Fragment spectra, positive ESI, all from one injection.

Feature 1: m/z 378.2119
ion at 97.065, 100 C6H9O+;
ion at 57.033, 63 C3H5O+;
ion at 113.059, 51 C6H9O2+;
ion at 115.075, 41 C6H11O2+;
ion at 74.096, 38 C4H12N+;
ion at 99.043, 38 C5H7O2+;
ion at 95.085, 34 C7H11+;
ion at 118.066, 33;
ion at 71.049, 32 C4H7O+;
ion at 55.054, 31 C4H7+;
ion at 73.065, 30 C4H9O+
Identity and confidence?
Best ion formula, uncertain: C17H32NO8+. tR 28.0 min. CE 30.

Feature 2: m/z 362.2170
ion at 99.044, 100 C5H7O2+;
ion at 97.065, 75 C6H9O+;
ion at 113.059, 51 C6H9O2+;
ion at 101.059, 39 C5H9O2+;
ion at 104.992, 39;
ion at 74.096, 37 C4H12N+;
ion at 115.075, 33 C6H11O2+;
ion at 88.112, 32 C5H14N+;
ion at 111.080, 29 C7H11O+;
ion at 123.080, 28 C8H11O+;
ion at 57.033, 24 C3H5O+;
ion at 131.070, 19 C6H11O3+;
ion at 71.049, 16 C4H7O+;
ion at 157.085, 16 C8H13O3+;
ion at 69.070, 16 C5H9+;
ion at 109.064, 16 C7H9O+;
ion at 85.065, 15 C5H9O+;
ion at 95.085, 15 C7H11+
Annotation?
Best ion formula, uncertain: C17H32NO7+. tR 28.0 min. CE 30.

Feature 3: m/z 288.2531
ion at 106.086, 100 C4H12NO2+;
ion at 88.076, 49 C4H10NO+;
ion at 227.199, 22 C14H27O2+ loss of C2H7NO;
ion at 113.060, 21 C6H9O2+
Identity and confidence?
Lauryl diethanolamide, CCCCCCCCCCCC(=O)N(CCO)CCO or a close isomer (C16H33NO3, [M+H]+). tR 28.0 min. CE 30.
Chance of each structure for C16H33NO3 [M+H]+: Lauryl diethanolamide, CCCCCCCCCCCC(=O)N(CCO)CCO 0.16 | something else 0.84

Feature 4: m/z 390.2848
ion at 149.023, 100 C8H5O3+;
ion at 169.086, 92 C9H13O3+;
ion at 74.096, 91 C4H12N+;
ion at 97.065, 84 C6H9O+;
ion at 99.044, 65 C5H7O2+
Best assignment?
Composition C20H40NO6+; not identified further. Another ion of the same compound would help confirm this. tR 28.3 min. CE 30.

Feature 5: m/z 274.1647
ion at 193.122, 100 C12H17O2+ loss of CH7NO3;
ion at 239.127, 73 C13H19O4+ loss of H2O + NH3;
ion at 113.059, 72 C6H9O2+;
ion at 221.117, 60 C13H17O3+ loss of 2 H2O + NH3;
ion at 184.203, 39;
ion at 111.081, 38;
ion at 101.060, 35 C5H9O2+;
ion at 232.775, 34;
ion at 235.295, 34
Which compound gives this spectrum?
Likely formula C13H20O5 ([M+NH4]+, ion C13H24NO5+). tR 28.4 min. CE 30.

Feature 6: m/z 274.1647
ion at 239.128, 100 C13H19O4+ loss of H2O + NH3;
ion at 113.060, 54 C6H9O2+;
ion at 193.122, 48 C12H17O2+ loss of CH7NO3;
ion at 221.117, 40 C13H17O3+ loss of 2 H2O + NH3;
ion at 111.081, 35 C7H11O+;
ion at 211.132, 32 C12H19O3+ loss of CH5NO2;
ion at 250.126, 31;
ion at 101.060, 30 C5H9O2+;
ion at 257.138, 30 C13H21O5+ loss of NH3;
ion at 65.930, 27
Identity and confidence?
Likely formula C13H20O5 ([M+NH4]+, ion C13H24NO5+). tR 28.0 min. CE 30.
Chance of each structure for C13H20O5 [M+NH4]+: CC1CC(C)(C2OC(=O)C(C)C(O)C2C)OC1=O 0.19 | CC(=O)C1(C)CC2(O)CC(C)(C(C)=O)OC2(C)O1 0.08 | something else 0.73

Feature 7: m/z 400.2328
ion at 88.112, 100 C5H14N+;
ion at 102.128, 83 C6H16N+;
ion at 280.226, 55 C17H30NO2+;
ion at 129.877, 50
Identity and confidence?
Composition C20H34NO7+; not identified further. tR 28.2 min. CE 30.
Chance of each structure for C20H33NO7 [M+H]+: candoxatrilat, COCCOCC(CC1(C(=O)NC2CCC(C(=O)O)CC2)CCCC1)C(=O)O 0.37 | something else 0.63

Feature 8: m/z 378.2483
ion at 97.064, 100 C6H9O+;
ion at 99.044, 97 C5H7O2+;
ion at 57.033, 80 C3H5O+;
ion at 115.075, 77 C6H11O2+;
ion at 101.060, 74 C5H9O2+;
ion at 113.060, 72 C6H9O2+;
ion at 59.049, 66 C3H7O+;
ion at 286.035, 56;
ion at 59.978, 46;
ion at 155.107, 44 C9H15O2+;
ion at 153.950, 43
Annotation?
Composition C18H36NO7+; not identified further. tR 28.2 min. CE 30.

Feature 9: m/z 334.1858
ion at 97.065, 100 C6H9O+;
ion at 101.060, 65 C5H9O2+;
ion at 113.060, 56 C6H9O2+;
ion at 131.070, 42 C6H11O3+;
ion at 99.044, 41 C5H7O2+;
ion at 169.086, 35 C9H13O3+;
ion at 109.065, 26 C7H9O+;
ion at 111.080, 22 C7H11O+;
ion at 314.885, 22
Which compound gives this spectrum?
Composition C15H28NO7+; not identified further. tR 28.0 min. CE 30.

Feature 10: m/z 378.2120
ion at 97.064, 100 C6H9O+;
ion at 57.034, 81 C3H5O+;
ion at 101.059, 70 C5H9O2+;
ion at 99.044, 62 C5H7O2+;
ion at 55.054, 45 C4H7+;
ion at 123.080, 42 C8H11O+;
ion at 74.097, 36;
ion at 113.060, 31 C6H9O2+;
ion at 85.065, 30 C5H9O+;
ion at 71.049, 27 C4H7O+;
ion at 183.235, 27;
ion at 180.854, 26
Identity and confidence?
Composition C17H32NO8+; not identified further. tR 28.1 min. CE 30.

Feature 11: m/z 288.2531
ion at 106.086, 100 C4H12NO2+;
ion at 88.075, 47 C4H10NO+;
ion at 227.200, 38 C14H27O2+ loss of C2H7NO;
ion at 288.251, 30 precursor;
ion at 174.013, 24;
ion at 155.846, 24;
ion at 279.766, 22;
ion at 129.054, 22 C6H9O3+
Best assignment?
Lauryl diethanolamide, CCCCCCCCCCCC(=O)N(CCO)CCO or a close isomer (C16H33NO3, [M+H]+). tR 28.3 min. CE 30.
Chance of each structure for C16H33NO3 [M+H]+: Lauryl diethanolamide, CCCCCCCCCCCC(=O)N(CCO)CCO 0.15 | something else 0.85

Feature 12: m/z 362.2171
ion at 99.044, 100 C5H7O2+;
ion at 97.065, 74 C6H9O+;
ion at 113.059, 51 C6H9O2+;
ion at 74.096, 41;
ion at 104.992, 40;
ion at 101.059, 38 C5H9O2+;
ion at 115.075, 37 C6H11O2+;
ion at 123.080, 31 C8H11O+;
ion at 111.080, 31 C7H11O+;
ion at 88.112, 28;
ion at 55.054, 16 C4H7+;
ion at 157.085, 16 C8H13O3+;
ion at 57.033, 16 C3H5O+;
ion at 131.070, 15 C6H11O3+;
ion at 69.070, 15 C5H9+;
ion at 71.049, 14 C4H7O+;
ion at 169.086, 14 C9H13O3+;
ion at 95.085, 14 C7H11+
Best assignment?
Composition C17H32NO7+; not identified further. tR 28.1 min. CE 30.

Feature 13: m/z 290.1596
ion at 169.085, 100 C9H13O3+;
ion at 185.118, 24;
ion at 127.075, 23 C7H11O2+;
ion at 227.128, 20 C12H19O4+ loss of CH5NO2;
ion at 97.065, 20 C6H9O+;
ion at 260.003, 19;
ion at 97.874, 16
Which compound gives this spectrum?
Likely formula C13H20O6 ([M+NH4]+, ion C13H24NO6+). tR 28.2 min. CE 30.

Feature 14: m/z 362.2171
ion at 99.044, 100 C5H7O2+;
ion at 97.065, 83 C6H9O+;
ion at 113.059, 51 C6H9O2+;
ion at 74.096, 46;
ion at 101.060, 46 C5H9O2+;
ion at 115.075, 45 C6H11O2+;
ion at 104.992, 35;
ion at 88.112, 30;
ion at 123.080, 30 C8H11O+;
ion at 111.080, 27 C7H11O+;
ion at 69.070, 22 C5H9+;
ion at 71.049, 22 C4H7O+;
ion at 57.033, 21 C3H5O+;
ion at 157.085, 21 C8H13O3+;
ion at 131.070, 20 C6H11O3+;
ion at 55.054, 19 C4H7+;
ion at 59.060, 18;
ion at 85.065, 17 C5H9O+
Identity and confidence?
Composition C17H32NO7+; not identified further. tR 28.3 min. CE 30.

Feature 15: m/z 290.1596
ion at 169.086, 100 C9H13O3+;
ion at 127.076, 30 C7H11O2+;
ion at 139.113, 27;
ion at 227.128, 26 C12H19O4+ loss of CH5NO2;
ion at 120.109, 17
What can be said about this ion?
Composition C13H24NO6+; not identified further. tR 28.3 min. CE 30.

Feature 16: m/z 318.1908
ion at 97.065, 100 C6H9O+;
ion at 99.044, 100 C5H7O2+;
ion at 101.060, 61 C5H9O2+;
ion at 157.085, 48 C8H13O3+;
ion at 123.081, 42 C8H11O+;
ion at 115.075, 38 C6H11O2+;
ion at 113.060, 32 C6H9O2+;
ion at 75.910, 28;
ion at 292.293, 27
What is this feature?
Best ion formula, uncertain: C15H28NO6+. tR 28.4 min. CE 30.

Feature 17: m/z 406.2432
ion at 111.080, 100 C7H11O+;
ion at 88.112, 89 C5H14N+;
ion at 115.075, 88 C6H11O2+;
ion at 123.080, 83 C8H11O+;
ion at 232.922, 80;
ion at 74.096, 71 C4H12N+;
ion at 167.993, 66
Identity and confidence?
Best ion formula, uncertain: C19H36NO8+. tR 28.5 min. CE 30.

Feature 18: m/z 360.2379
ion at 88.112, 100 C5H14N+;
ion at 99.044, 46 C5H7O2+;
ion at 322.269, 42;
ion at 101.060, 40 C5H9O2+;
ion at 179.920, 37
Identity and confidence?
Composition C18H34NO6+; not identified further. tR 28.4 min. CE 30.

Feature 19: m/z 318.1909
ion at 99.044, 100 C5H7O2+;
ion at 97.065, 94 C6H9O+;
ion at 113.060, 73 C6H9O2+;
ion at 101.060, 46 C5H9O2+;
ion at 107.048, 32 C7H7O+;
ion at 205.015, 32;
ion at 123.081, 31 C8H11O+
What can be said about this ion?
Best ion formula, uncertain: C15H28NO6+. tR 28.5 min. CE 30.

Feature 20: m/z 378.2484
ion at 99.044, 100 C5H7O2+;
ion at 97.064, 72 C6H9O+;
ion at 57.034, 60 C3H5O+;
ion at 113.059, 44 C6H9O2+;
ion at 115.075, 42 C6H11O2+;
ion at 74.096, 35;
ion at 71.050, 25 C4H7O+
What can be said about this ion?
Composition C18H36NO7+; not identified further. tR 28.5 min. CE 30.

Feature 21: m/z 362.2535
ion at 99.044, 100 C5H7O2+;
ion at 113.060, 58 C6H9O2+;
ion at 101.060, 55 C5H9O2+;
ion at 111.080, 55 C7H11O+;
ion at 97.065, 54 C6H9O+;
ion at 115.075, 41 C6H11O2+;
ion at 104.992, 38;
ion at 74.096, 33 C4H12N+;
ion at 193.155, 32
What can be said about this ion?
Composition C18H36NO6+; not identified further. tR 28.1 min. CE 30.

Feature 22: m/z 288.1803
ion at 106.086, 100 C4H12NO2+;
ion at 88.076, 40 C4H10NO+;
ion at 113.060, 30 C6H9O2+;
ion at 96.901, 22;
ion at 240.271, 22
Which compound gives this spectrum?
Composition C14H26NO5+; not identified further. tR 28.0 min. CE 30.

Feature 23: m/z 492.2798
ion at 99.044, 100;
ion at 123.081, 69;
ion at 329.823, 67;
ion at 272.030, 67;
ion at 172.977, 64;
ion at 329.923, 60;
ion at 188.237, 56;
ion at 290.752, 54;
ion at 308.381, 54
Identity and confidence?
No annotation. tR 28.2 min. CE 30.

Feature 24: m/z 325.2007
ion at 123.081, 100 C8H11O+;
ion at 109.102, 68 C8H13+;
ion at 121.101, 68 C9H13+;
ion at 169.085, 61 C9H13O3+
Best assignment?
Composition C18H29O5+; not identified further. tR 28.5 min. CE 30.

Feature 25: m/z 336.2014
ion at 115.075, 100 C6H11O2+;
ion at 101.060, 99 C5H9O2+;
ion at 97.064, 93 C6H9O+;
ion at 123.081, 69 C8H11O+;
ion at 109.064, 55 C7H9O+;
ion at 314.354, 53;
ion at 172.061, 50
Which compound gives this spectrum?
Composition C15H30NO7+; not identified further. tR 28.4 min. CE 30.

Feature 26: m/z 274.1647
ion at 193.123, 100 C12H17O2+ loss of CH7NO3;
ion at 221.117, 89 C13H17O3+ loss of 2 H2O + NH3;
ion at 211.134, 64;
ion at 169.122, 43 C10H17O2+;
ion at 239.128, 42 C13H19O4+ loss of H2O + NH3
Best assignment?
Likely formula C13H20O5 ([M+NH4]+, ion C13H24NO5+). tR 28.1 min. CE 30.

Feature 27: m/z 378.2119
ion at 97.065, 100 C6H9O+;
ion at 57.033, 94 C3H5O+;
ion at 101.060, 73 C5H9O2+;
ion at 99.044, 54 C5H7O2+;
ion at 88.112, 49;
ion at 71.049, 47 C4H7O+;
ion at 113.059, 46 C6H9O2+;
ion at 74.097, 41;
ion at 85.064, 39 C5H9O+;
ion at 142.099, 36;
ion at 123.081, 34 C8H11O+;
ion at 111.080, 34 C7H11O+;
ion at 107.859, 29;
ion at 137.939, 28;
ion at 185.976, 28
What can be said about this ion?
Composition C17H32NO8+; not identified further. tR 28.4 min. CE 30.

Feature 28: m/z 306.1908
ion at 113.060, 100 C6H9O2+;
ion at 115.075, 59 C6H11O2+;
ion at 111.962, 48;
ion at 150.976, 46
Identity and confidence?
Composition C14H28NO6+; not identified further. tR 28.3 min. CE 30.

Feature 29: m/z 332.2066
ion at 169.086, 100 C9H13O3+;
ion at 88.112, 90 C5H14N+;
ion at 101.060, 84 C5H9O2+;
ion at 111.113, 69;
ion at 66.063, 69
Identity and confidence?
Composition C16H30NO6+; not identified further. tR 28.3 min. CE 30.

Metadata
Species: Caenorhabditis elegans
Instrument: Thermo Orbitrap ID-X Tribrid
Study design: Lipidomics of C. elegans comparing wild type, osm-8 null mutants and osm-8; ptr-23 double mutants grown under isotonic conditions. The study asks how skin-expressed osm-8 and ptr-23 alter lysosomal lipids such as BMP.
Time: day 1 adult
Material: whole worms (day 1 adults)
Medium: NGM plates with OP50, 51 mM NaCl
Genotype: wild type
Method: positive mode lipidomics, C18
Title: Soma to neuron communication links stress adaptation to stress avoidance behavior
